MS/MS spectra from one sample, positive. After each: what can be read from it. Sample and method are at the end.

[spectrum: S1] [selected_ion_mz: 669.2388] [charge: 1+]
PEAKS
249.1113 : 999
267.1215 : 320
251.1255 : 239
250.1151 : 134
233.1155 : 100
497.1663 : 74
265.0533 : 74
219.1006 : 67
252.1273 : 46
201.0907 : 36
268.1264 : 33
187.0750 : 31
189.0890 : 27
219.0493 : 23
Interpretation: C31H41O16+; most likely C31H40O16 as [M+H]+. No structure assigned. Class: Lignan glycosides. (p = 0.98). Retention time: 2.4 min.
Ranked candidates for C31H40O16 [M+H]+: COc1cc(C2c3c(cc(OC)c(O)c3OC)CC(CO)C2COC2OC(COC(=O)CC(=O)O)C(O)C(O)C2O)cc(OC)c1O (in silico): 0.16 | COc1cc(C2c3c(cc(OC)c(O)c3OC)CC(COC3OC(COC(=O)CC(=O)O)C(O)C(O)C3O)C2CO)cc(OC)c1O (in silico): 0.04 | not listed: 0.80
Annotated peaks: 219.1006 C13H15O3+ | 233.1155 C14H17O3+ | 249.1113 C14H17O4+ | 251.1255 C14H19O4+ | 265.0533 C9H13O9+ | 267.1215 C14H19O5+ | 497.1663 C23H29O12+

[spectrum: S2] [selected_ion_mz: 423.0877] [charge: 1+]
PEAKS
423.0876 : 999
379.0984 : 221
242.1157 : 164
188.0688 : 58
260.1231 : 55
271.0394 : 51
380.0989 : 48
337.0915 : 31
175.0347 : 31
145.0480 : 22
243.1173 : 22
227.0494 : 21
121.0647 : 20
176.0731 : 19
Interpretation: C17H20NaO11+; most likely C17H20O11 as [M+Na]+. No structure assigned. (p = 0.94). Retention time: 2.5 min.
Annotated peaks: 121.0647 C8H9O+ | 145.0480 C6H9O4+ | 175.0347 C8H8NaO3+ | 271.0394 C9H12NaO8+ | 337.0915 C16H17O8+ (loss of CH3NaO3) | 379.0984 C16H20NaO9+ (loss of CO2) | 423.0876 precursor

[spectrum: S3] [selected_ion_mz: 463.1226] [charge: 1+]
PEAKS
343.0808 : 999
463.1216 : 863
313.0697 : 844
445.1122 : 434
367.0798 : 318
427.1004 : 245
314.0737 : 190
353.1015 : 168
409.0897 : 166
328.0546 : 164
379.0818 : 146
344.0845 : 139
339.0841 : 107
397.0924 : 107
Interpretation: Composition C22H23O11+; not identified further. (p = 1.00). Retention time: 2.5 min.
Annotated peaks: 313.0697 C17H13O6+ | 339.0841 C19H15O6+ | 343.0808 C18H15O7+ | 353.1015 C20H17O6+ | 367.0798 C20H15O7+ (loss of C2H8O4) | 379.0818 C21H15O7+ (loss of CH8O4) | 397.0924 C21H17O8+ (loss of CH6O3) | 409.0897 C22H17O8+ (loss of 3 H2O) | 427.1004 C22H19O9+ (loss of 2 H2O) | 445.1122 C22H21O10+ (loss of H2O) | 463.1216 precursor

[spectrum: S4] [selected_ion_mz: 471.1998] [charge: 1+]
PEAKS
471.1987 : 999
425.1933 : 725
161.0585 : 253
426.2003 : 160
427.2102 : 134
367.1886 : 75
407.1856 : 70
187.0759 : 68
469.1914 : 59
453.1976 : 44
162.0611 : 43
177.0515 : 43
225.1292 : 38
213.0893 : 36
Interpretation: Tentative: Limonin (C26H30O8, [M+H]+), CC1(C)OC2CC(=O)OCC23C1CC(=O)C1(C)C3CCC2(C)C(c3ccoc3)OC(=O)C3OC321, or a close isomer. Retention time: 2.6 min.
Annotated peaks: 161.0585 C10H9O2+ | 213.0893 C14H13O2+ | 367.1886 C23H27O4+ | 407.1856 C25H27O5+ (loss of CH2O2 + H2O) | 425.1933 C25H29O6+ (loss of CH2O2) | 427.2102 C25H31O6+ (loss of CO2)

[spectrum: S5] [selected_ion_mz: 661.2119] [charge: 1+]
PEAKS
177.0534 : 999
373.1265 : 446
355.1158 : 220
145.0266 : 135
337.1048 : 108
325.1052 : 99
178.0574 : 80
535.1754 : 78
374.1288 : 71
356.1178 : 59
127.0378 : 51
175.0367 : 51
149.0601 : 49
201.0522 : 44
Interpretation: Composition C32H37O15+; not identified further. (p = 0.98). Retention time: 2.6 min.
Annotated peaks: 127.0378 C6H7O3+ | 145.0266 C9H5O2+ | 149.0601 C9H9O2+ | 175.0367 C10H7O3+ | 177.0534 C10H9O3+ | 201.0522 C12H9O3+ | 325.1052 C19H17O5+ | 337.1048 C20H17O5+ | 355.1158 C20H19O6+ | 373.1265 C20H21O7+ | 535.1754 C26H31O12+

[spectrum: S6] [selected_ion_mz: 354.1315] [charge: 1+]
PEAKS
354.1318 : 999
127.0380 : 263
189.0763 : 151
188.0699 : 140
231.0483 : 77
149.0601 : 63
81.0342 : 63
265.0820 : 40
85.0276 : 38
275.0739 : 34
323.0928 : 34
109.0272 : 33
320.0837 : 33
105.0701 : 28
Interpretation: Composition C20H20NO5+; not identified further. (p = 1.00). Retention time: 2.6 min.
Annotated peaks: 81.0342 C5H5O+ | 85.0276 C4H5O2+ | 105.0701 C8H9+ | 109.0272 C6H5O2+ | 127.0380 C6H7O3+ | 149.0601 C9H9O2+ | 188.0699 C11H10NO2+ | 354.1318 precursor

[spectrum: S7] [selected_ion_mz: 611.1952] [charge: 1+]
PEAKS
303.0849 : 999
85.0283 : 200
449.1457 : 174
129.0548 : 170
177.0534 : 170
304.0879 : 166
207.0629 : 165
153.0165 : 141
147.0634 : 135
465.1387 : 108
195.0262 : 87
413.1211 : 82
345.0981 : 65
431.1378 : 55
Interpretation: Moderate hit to Hesperidin, C1(c2ccc(OC)c(O)c2)CC(=O)c2c(O)cc(OC3OC(COC4OC(C)C(O)C(O)C4O)C(O)C(O)C3O)cc2O1; C28H34O15 as [M+H]+. The formula is firmer than the structure. The isomer 7-[(2-O-alpha-L-Rhamnopyranosyl-beta-D-glucopyranosyl)oxy]-4',5-dihydroxy-3'-methoxyflavanone (COc1cc(C2CC(=O)c3c(O)cc(OC4OC(CO)C(O)C(O)C4OC4OC(C)C(O)C(O)C4O)cc3O2)ccc1O) fits about as well. Retention time: 2.7 min.
Annotated peaks: 85.0283 C4H5O2+ | 129.0548 C6H9O3+ | 147.0634 C6H11O4+ | 153.0165 C7H5O4+ | 177.0534 C10H9O3+ | 195.0262 C9H7O5+ | 303.0849 C16H15O6+ | 345.0981 C11H21O12+ | 413.1211 C22H21O8+ | 431.1378 C15H27O14+ | 465.1387 C22H25O11+

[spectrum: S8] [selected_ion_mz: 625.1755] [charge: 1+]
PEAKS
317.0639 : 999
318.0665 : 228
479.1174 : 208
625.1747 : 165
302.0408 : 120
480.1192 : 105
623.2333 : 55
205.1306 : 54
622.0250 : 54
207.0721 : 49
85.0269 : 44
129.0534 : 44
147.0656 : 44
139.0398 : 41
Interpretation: Formula C28H32O16, ion [M+H]+. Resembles isorhamnetin-3-O-rutinoside (COc1cc(-c2oc3cc(O)cc(O)c3c(=O)c2OC2OC(COC3OC(C)C(O)C(O)C3O)C(O)C(O)C2O)ccc1O) but not peak for peak; possibly an isomer. Could also be Isorhamnetin 3-O-neohesperidoside (COc1cc(-c2oc3cc(O)cc(O)c3c(=O)c2OC2OC(CO)C(O)C(O)C2OC2OC(C)C(O)C(O)C2O)ccc1O). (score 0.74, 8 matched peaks). Retention time: 2.7 min.
Annotated peaks: 85.0269 C4H5O2+ | 129.0534 C6H9O3+ | 147.0656 C6H11O4+ | 317.0639 C16H13O7+ | 479.1174 C22H23O12+ | 625.1747 precursor

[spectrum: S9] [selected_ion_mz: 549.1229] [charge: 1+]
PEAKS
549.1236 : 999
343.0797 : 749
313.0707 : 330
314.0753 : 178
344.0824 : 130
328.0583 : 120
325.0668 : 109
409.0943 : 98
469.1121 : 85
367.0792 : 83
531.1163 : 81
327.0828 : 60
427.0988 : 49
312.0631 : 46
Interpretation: C25H25O14+; most likely C25H24O14 as [M+H]+. No structure assigned. (p = 0.97). Retention time: 2.7 min.
Annotated peaks: 313.0707 C17H13O6+ | 325.0668 C18H13O6+ | 327.0828 C18H15O6+ | 343.0797 C18H15O7+ | 367.0792 C20H15O7+ | 427.0988 C22H19O9+ | 469.1121 C24H21O10+ (loss of CH4O4) | 549.1236 precursor

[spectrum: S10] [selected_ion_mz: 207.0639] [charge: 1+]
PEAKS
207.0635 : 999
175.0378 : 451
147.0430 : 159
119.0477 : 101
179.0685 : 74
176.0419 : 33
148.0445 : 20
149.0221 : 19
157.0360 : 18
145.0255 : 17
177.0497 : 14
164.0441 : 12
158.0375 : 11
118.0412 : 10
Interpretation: Composition C11H11O4+; not identified further. Possibly formed in the source. (p = 1.00). Retention time: 2.8 min.
Annotated peaks: 119.0477 C8H7O+ (loss of C3H4O3) | 147.0430 C9H7O2+ (loss of C2H4O2) | 149.0221 C8H5O3+ (loss of C3H6O) | 175.0378 C10H7O3+ (loss of CH4O) | 179.0685 C10H11O3+ (loss of CO) | 207.0635 precursor

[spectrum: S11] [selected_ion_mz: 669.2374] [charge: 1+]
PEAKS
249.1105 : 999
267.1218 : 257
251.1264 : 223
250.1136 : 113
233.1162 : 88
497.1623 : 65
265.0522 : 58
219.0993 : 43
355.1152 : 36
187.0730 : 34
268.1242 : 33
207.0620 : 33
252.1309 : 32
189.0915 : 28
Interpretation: C31H41O16+; most likely C31H40O16 as [M+H]+. No structure assigned. (p = 0.98). Retention time: 2.8 min.
Ranked candidates for C31H40O16 [M+H]+: COc1cc(C2c3c(cc(OC)c(O)c3OC)CC(CO)C2COC2OC(COC(=O)CC(=O)O)C(O)C(O)C2O)cc(OC)c1O (in silico): 0.16 | COc1cc(C2c3c(cc(OC)c(O)c3OC)CC(COC3OC(COC(=O)CC(=O)O)C(O)C(O)C3O)C2CO)cc(OC)c1O (in silico): 0.04 | not listed: 0.80
Annotated peaks: 219.0993 C13H15O3+ | 233.1162 C14H17O3+ | 249.1105 C14H17O4+ | 251.1264 C14H19O4+ | 265.0522 C9H13O9+ | 267.1218 C14H19O5+ | 497.1623 C23H29O12+

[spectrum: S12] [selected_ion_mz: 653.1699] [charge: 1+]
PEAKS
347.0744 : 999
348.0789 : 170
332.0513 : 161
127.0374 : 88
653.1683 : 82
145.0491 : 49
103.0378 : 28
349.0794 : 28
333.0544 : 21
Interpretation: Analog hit: Spinacetin 3-gentiobioside | COc1cc(-c2oc3cc(O)c(OC)c(O)c3c(=O)c2OC2OC(COC3OC(CO)C(O)C(O)C3O)C(O)C(O)C2O)ccc1O | [M+H]+ | delta -18.0106 | -H2O. (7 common, 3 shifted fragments) That gives C29H33O17+. Reads as water lost: an anhydro form, or an in-source dehydration ion of the same compound. Treat the relationship as a lead only. Retention time: 3.0 min.
Annotated peaks: 127.0374 C6H7O3+ | 145.0491 C6H9O4+ | 347.0744 C17H15O8+ | 653.1683 precursor

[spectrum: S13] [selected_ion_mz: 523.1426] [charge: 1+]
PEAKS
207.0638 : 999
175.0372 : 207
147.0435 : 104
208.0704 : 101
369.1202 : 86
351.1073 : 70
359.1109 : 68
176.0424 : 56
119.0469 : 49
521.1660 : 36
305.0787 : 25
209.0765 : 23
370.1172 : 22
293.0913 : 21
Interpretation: C24H27O13+; most likely C24H26O13 as [M+H]+. No structure assigned. (p = 0.96). Retention time: 3.0 min.
Annotated peaks: 147.0435 C9H7O2+ | 175.0372 C10H7O3+ | 207.0638 C11H11O4+ | 351.1073 C17H19O8+ | 359.1109 C19H19O7+

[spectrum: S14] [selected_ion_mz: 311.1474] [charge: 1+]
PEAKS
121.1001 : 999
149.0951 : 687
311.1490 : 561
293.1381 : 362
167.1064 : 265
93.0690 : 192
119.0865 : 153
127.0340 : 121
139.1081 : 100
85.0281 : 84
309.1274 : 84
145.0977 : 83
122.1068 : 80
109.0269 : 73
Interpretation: Composition C16H23O6+; not identified further. (p = 1.00). Retention time: 3.1 min.
Annotated peaks: 85.0281 C4H5O2+ | 93.0690 C7H9+ | 109.0269 C6H5O2+ | 121.1001 C9H13+ | 149.0951 C10H13O+ | 167.1064 C10H15O2+ | 293.1381 C16H21O5+ (loss of H2O) | 311.1490 precursor

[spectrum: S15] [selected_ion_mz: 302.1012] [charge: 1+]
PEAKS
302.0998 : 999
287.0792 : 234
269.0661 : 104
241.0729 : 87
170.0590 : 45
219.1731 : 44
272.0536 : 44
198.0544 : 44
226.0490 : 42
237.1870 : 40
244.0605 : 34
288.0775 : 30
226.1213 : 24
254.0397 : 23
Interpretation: C16H16NO5+; most likely C16H15NO5 as [M+H]+. No structure assigned. (p = 0.93). Retention time: 4.4 min.
Ranked candidates for C16H15NO5 [M+H]+: Citpressine I, COc1cc(O)c2c(=O)c3ccc(O)c(OC)c3n(C)c2c1: 0.15 | grandisine I, COc1cc(O)c2c(=O)c3ccc(OC)c(O)c3n(C)c2c1: 0.05 | not listed: 0.80
Annotated peaks: 170.0590 C11H8NO+ | 198.0544 C12H8NO2+ | 226.0490 C13H8NO3+ (loss of C3H8O2) | 244.0605 C13H10NO4+ (loss of C3H6O) | 272.0536 C14H10NO5+ (loss of C2H6) | 302.0998 precursor

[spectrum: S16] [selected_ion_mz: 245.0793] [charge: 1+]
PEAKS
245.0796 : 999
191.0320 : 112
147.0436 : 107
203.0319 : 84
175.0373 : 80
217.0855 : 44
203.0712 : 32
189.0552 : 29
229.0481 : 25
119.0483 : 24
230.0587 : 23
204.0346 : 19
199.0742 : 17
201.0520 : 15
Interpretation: Composition C14H13O4+; not identified further. (p = 1.00). Retention time: 4.6 min.
Annotated peaks: 119.0483 C8H7O+ | 147.0436 C9H7O2+ (loss of C5H6O2) | 175.0373 C10H7O3+ (loss of C4H6O) | 191.0320 C10H7O4+ (loss of C4H6) | 199.0742 C13H11O2+ (loss of CH2O2) | 201.0520 C12H9O3+ (loss of C2H4O) | 203.0319 C11H7O4+ (loss of C3H6) | 217.0855 C13H13O3+ (loss of CO) | 229.0481 C13H9O4+ (loss of CH4) | 245.0796 precursor

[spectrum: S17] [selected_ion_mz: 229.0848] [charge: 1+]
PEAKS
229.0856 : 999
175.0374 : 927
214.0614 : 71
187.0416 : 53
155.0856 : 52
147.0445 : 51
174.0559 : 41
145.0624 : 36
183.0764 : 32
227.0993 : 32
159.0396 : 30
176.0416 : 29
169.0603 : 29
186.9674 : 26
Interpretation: Composition C14H13O3+; not identified further. (p = 1.00). Retention time: 4.7 min.
Ranked candidates: Marmesin, CC(C)(O)C1Cc2cc3ccc(=O)oc3cc2O1 as [M+H-H2O]+: 0.09 | CC1(C)Oc2ccc3ccc(=O)oc3c2CC1O as [M+H-H2O]+: 0.06 | angenomalin, C=C(C)C1Cc2c(ccc3ccc(=O)oc23)O1 as [M+H]+: 0.05 | 2-prop-1-en-2-yl-2,3-dihydrofuro[3,2-c]chromen-4-one, C=C(C)C1Cc2c(c3ccccc3oc2=O)O1 as [M+H]+: 0.04 | not listed: 0.76
Annotated peaks: 147.0445 C9H7O2+ (loss of C5H6O) | 155.0856 C12H11+ (loss of C2H2O3) | 175.0374 C10H7O3+ (loss of C4H6) | 229.0856 precursor

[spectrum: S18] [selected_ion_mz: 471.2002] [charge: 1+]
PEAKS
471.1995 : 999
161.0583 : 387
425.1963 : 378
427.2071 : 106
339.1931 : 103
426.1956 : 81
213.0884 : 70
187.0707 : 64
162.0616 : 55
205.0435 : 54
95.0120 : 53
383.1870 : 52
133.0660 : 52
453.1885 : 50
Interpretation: C26H30O8, [M+H]+: Limonin or an isomer (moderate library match). CC1(C)OC2CC(=O)OCC23C1CC(=O)C1(C)C3CCC2(C)C(c3ccoc3)OC(=O)C3OC321. Retention time: 4.8 min.
Annotated peaks: 95.0120 C5H3O2+ | 161.0583 C10H9O2+ | 213.0884 C14H13O2+ | 339.1931 C22H27O3+ | 425.1963 C25H29O6+ (loss of CH2O2) | 427.2071 C25H31O6+ (loss of CO2) | 453.1885 C26H29O7+ (loss of H2O) | 471.1995 precursor

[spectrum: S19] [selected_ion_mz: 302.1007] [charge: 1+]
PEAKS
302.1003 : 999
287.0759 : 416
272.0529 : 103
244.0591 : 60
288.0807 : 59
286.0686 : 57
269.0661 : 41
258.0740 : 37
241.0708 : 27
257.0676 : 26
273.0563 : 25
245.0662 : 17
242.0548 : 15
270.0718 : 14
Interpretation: C16H16NO5+; most likely C16H15NO5 as [M+H]+. No structure assigned. (p = 0.96). Retention time: 4.9 min.
Ranked candidates for C16H15NO5 [M+H]+: Citrusinine I, COc1cc(O)c2c(=O)c3cccc(O)c3n(C)c2c1OC: 0.30 | 1,5-dihydroxy-2,3-dimethoxy-10-methyl-9-acridone, COc1cc2c(c(O)c1OC)c(=O)c1cccc(O)c1n2C: 0.06 | not listed: 0.64
Annotated peaks: 244.0591 C13H10NO4+ (loss of C3H6O) | 258.0740 C14H12NO4+ (loss of C2H4O) | 272.0529 C14H10NO5+ (loss of C2H6) | 286.0686 C15H12NO5+ (loss of CH4) | 302.1003 precursor

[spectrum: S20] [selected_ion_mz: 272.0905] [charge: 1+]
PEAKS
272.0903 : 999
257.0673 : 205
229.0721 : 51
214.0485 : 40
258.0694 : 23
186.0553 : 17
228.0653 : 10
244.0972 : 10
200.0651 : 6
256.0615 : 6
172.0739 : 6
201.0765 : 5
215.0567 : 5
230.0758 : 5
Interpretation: C15H14NO4+; most likely C15H13NO4 as [M+H]+. No structure assigned. (p = 0.98). Retention time: 5.0 min.
Ranked candidates for C15H13NO4 [M+H]+: 6,8-dimethoxy-3-methyl-9H-carbazole-1,4-dione, COc1cc(OC)c2[nH]c3c(c2c1)C(=O)C(C)=CC3=O: 0.10 | 5,7-dimethoxy-3-methyl-9H-carbazole-1,4-dione, COc1cc(OC)c2c3c([nH]c2c1)C(=O)C=C(C)C3=O: 0.07 | 3,6-dimethoxy-2-methyl-9H-carbazole-1,4-dione, COC1=C(C)C(=O)c2[nH]c3ccc(OC)cc3c2C1=O: 0.04 | 8-hydroxy-3,7-dimethoxy-4-methylindeno[1,2-b]pyridin-5-one, COc1cc2c(cc1O)-c1ncc(OC)c(C)c1C2=O: 0.03 | not listed: 0.76
Annotated peaks: 186.0553 C11H8NO2+ (loss of C4H6O2) | 214.0485 C12H8NO3+ (loss of C3H6O) | 228.0653 C13H10NO3+ (loss of C2H4O) | 244.0972 C14H14NO3+ (loss of CO) | 272.0903 precursor

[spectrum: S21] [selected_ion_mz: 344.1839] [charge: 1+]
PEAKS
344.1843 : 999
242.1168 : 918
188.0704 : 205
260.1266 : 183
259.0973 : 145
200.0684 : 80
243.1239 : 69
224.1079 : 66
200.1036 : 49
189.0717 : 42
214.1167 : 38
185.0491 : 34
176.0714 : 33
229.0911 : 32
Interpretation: Composition C20H26NO4+; not identified further. (p = 1.00). Retention time: 5.5 min.
Annotated peaks: 188.0704 C11H10NO2+ | 200.0684 C12H10NO2+ | 242.1168 C15H16NO2+ | 260.1266 C15H18NO3+ (loss of C5H8O) | 344.1843 precursor

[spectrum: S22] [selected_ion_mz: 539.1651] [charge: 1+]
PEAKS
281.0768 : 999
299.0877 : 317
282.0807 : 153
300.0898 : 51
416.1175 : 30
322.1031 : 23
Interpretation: Composition C30H28NaO8+; not identified further. (p = 0.99). Retention time: 5.7 min.

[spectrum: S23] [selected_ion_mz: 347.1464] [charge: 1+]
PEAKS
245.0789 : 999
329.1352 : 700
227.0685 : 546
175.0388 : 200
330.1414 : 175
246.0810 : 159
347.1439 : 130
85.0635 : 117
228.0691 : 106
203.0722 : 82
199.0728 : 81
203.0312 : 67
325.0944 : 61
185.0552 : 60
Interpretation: C19H23O6+; most likely C19H22O6 as [M+H]+. No structure assigned. (p = 0.98). Retention time: 5.9 min.
Ranked candidates for C19H22O6 [M+H]+: CC(C)CC(=O)OC1C(O)c2c(ccc3ccc(=O)oc23)OC1(C)C: 0.47 | CCC(C)C(=O)OC1C(O)c2c(ccc3ccc(=O)oc23)OC1(C)C: 0.08 | CC(C)CC(=O)OC1c2c(ccc3ccc(=O)oc23)OC(C)(C)C1O: 0.03 | not listed: 0.42
Annotated peaks: 85.0635 C5H9O+ | 175.0388 C10H7O3+ | 199.0728 C13H11O2+ | 203.0312 C11H7O4+ | 227.0685 C14H11O3+ | 245.0789 C14H13O4+ | 329.1352 C19H21O5+ (loss of H2O) | 347.1439 precursor

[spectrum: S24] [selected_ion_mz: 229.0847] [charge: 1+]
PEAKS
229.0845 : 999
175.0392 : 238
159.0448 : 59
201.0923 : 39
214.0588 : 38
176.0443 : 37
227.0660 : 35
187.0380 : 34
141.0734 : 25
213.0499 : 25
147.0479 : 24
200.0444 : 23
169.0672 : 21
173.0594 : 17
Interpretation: Composition C14H13O3+; not identified further. (p = 1.00). Retention time: 5.9 min.
Ranked candidates: Marmesin, CC(C)(O)C1Cc2cc3ccc(=O)oc3cc2O1 as [M+H-H2O]+: 0.07 | angenomalin, C=C(C)C1Cc2c(ccc3ccc(=O)oc23)O1 as [M+H]+: 0.06 | 2-prop-1-en-2-yl-2,3-dihydrofuro[2,3-g]chromen-6-one, C=C(C)C1Cc2cc3oc(=O)ccc3cc2O1 as [M+H]+: 0.04 | not listed: 0.83
Annotated peaks: 173.0594 C11H9O2+ (loss of C3H4O) | 175.0392 C10H7O3+ (loss of C4H6) | 187.0380 C11H7O3+ (loss of C3H6) | 229.0845 precursor

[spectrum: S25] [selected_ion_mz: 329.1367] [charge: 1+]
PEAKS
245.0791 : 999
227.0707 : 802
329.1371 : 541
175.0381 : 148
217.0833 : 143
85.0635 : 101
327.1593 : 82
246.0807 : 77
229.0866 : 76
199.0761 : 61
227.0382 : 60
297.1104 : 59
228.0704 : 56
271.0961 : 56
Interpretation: Composition C19H21O5+; not identified further. (p = 1.00). Retention time: 5.9 min.
Ranked candidates for C19H22O6 [M+H-H2O]+: CC(C)CC(=O)OC1C(O)c2c(ccc3ccc(=O)oc23)OC1(C)C: 0.13 | not listed: 0.87
Annotated peaks: 85.0635 C5H9O+ | 175.0381 C10H7O3+ | 217.0833 C13H13O3+ | 227.0707 C14H11O3+ | 245.0791 C14H13O4+ (loss of C5H8O) | 271.0961 C16H15O4+ (loss of C3H6O) | 297.1104 C18H17O4+ (loss of CH4O) | 329.1371 precursor

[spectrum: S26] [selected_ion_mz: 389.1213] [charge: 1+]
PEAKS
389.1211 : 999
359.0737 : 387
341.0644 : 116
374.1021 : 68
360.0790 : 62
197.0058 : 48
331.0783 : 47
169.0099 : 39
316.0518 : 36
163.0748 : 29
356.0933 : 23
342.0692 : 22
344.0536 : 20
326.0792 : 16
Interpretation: Formula C20H20O8, ion [M+H]+. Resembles 5-Demethylnobiletin (COc1ccc(-c2cc(=O)c3c(O)c(OC)c(OC)c(OC)c3o2)cc1OC) but not peak for peak; possibly an isomer. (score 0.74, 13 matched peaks). Retention time: 6.0 min.
Annotated peaks: 163.0748 C10H11O2+ | 197.0058 C8H5O6+ | 331.0783 C17H15O7+ (loss of C3H6O) | 341.0644 C18H13O7+ (loss of C2H8O) | 359.0737 C18H15O8+ (loss of C2H6) | 389.1211 precursor

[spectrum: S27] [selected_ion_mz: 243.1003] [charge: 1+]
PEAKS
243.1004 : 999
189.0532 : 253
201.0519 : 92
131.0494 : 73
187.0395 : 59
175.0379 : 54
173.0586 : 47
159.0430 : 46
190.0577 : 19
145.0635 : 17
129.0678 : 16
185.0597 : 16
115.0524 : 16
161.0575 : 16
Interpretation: Composition C15H15O3+; not identified further. (p = 1.00). Retention time: 6.0 min.
Annotated peaks: 115.0524 C9H7+ | 129.0678 C10H9+ | 131.0494 C9H7O+ | 145.0635 C10H9O+ (loss of C5H6O2) | 159.0430 C10H7O2+ (loss of C5H8O) | 161.0575 C10H9O2+ (loss of C5H6O) | 173.0586 C11H9O2+ (loss of C4H6O) | 175.0379 C10H7O3+ (loss of C5H8) | 185.0597 C12H9O2+ (loss of C3H6O) | 189.0532 C11H9O3+ (loss of C4H6) | 201.0519 C12H9O3+ (loss of C3H6) | 243.1004 precursor

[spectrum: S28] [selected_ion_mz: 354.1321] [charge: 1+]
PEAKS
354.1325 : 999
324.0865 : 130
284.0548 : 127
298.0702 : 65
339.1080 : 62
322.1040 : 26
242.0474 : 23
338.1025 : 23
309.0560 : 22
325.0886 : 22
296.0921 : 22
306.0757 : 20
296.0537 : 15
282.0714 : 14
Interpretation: Composition C20H20NO5+; not identified further. (p = 1.00). Retention time: 6.6 min.
Annotated peaks: 284.0548 C15H10NO5+ (loss of C5H10) | 296.0537 C16H10NO5+ (loss of C4H10) | 296.0921 C17H14NO4+ (loss of C3H6O) | 298.0702 C16H12NO5+ (loss of C4H8) | 306.0757 C18H12NO4+ (loss of C2H8O) | 322.1040 C19H16NO4+ (loss of CH4O) | 324.0865 C18H14NO5+ (loss of C2H6) | 338.1025 C19H16NO5+ (loss of CH4) | 354.1325 precursor

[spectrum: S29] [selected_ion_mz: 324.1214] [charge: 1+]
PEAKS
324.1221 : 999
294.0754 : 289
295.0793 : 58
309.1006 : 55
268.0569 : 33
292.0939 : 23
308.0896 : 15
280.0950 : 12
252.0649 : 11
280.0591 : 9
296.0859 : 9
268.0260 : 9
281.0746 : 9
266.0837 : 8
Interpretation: Composition C19H18NO4+; not identified further. Class: Quinolines and derivatives. (p = 1.00). Retention time: 6.6 min.
Annotated peaks: 268.0569 C15H10NO4+ (loss of C4H8) | 280.0950 C17H14NO3+ (loss of C2H4O) | 292.0939 C18H14NO3+ (loss of CH4O) | 294.0754 C17H12NO4+ (loss of C2H6) | 308.0896 C18H14NO4+ (loss of CH4) | 324.1221 precursor

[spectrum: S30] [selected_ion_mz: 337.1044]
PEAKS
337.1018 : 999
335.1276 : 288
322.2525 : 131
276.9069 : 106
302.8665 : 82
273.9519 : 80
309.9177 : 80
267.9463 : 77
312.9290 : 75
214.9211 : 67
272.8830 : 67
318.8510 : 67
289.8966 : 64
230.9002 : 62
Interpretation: Not annotated. Retention time: 6.8 min.

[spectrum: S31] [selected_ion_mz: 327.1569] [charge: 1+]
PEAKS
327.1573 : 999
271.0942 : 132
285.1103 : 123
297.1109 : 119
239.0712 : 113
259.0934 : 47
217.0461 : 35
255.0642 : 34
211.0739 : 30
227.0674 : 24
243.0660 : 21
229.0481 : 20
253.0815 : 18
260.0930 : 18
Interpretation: C20H23O4+; most likely C20H22O4 as [M+H]+. No structure assigned. (p = 0.96). Retention time: 8.0 min.
Ranked candidates for C20H22O4 [M+H]+: Dentatin, C=CC(C)(C)c1c2c(c(OC)c3ccc(=O)oc13)C=CC(C)(C)O2: 0.17 | C=CC(C)(C)c1c(OC)c2c(c3ccc(=O)oc13)OC(C)(C)C=C2: 0.17 | not listed: 0.66
Annotated peaks: 211.0739 C14H11O2+ | 227.0674 C14H11O3+ | 229.0481 C13H9O4+ (loss of C7H14) | 255.0642 C15H11O4+ (loss of C5H12) | 259.0934 C15H15O4+ (loss of C5H8) | 271.0942 C16H15O4+ (loss of C4H8) | 285.1103 C17H17O4+ (loss of C3H6) | 297.1109 C18H17O4+ (loss of C2H6) | 327.1573 precursor

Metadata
Source: Citrus sinensis
Acquired on: maXis 4G
Preparation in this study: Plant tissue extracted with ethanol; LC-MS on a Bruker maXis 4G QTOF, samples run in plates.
Material: Budwood
Strain: Temple
Hlb disease rating: 3.5
Genotype: rootstock: Cleopatra Mandarin
Data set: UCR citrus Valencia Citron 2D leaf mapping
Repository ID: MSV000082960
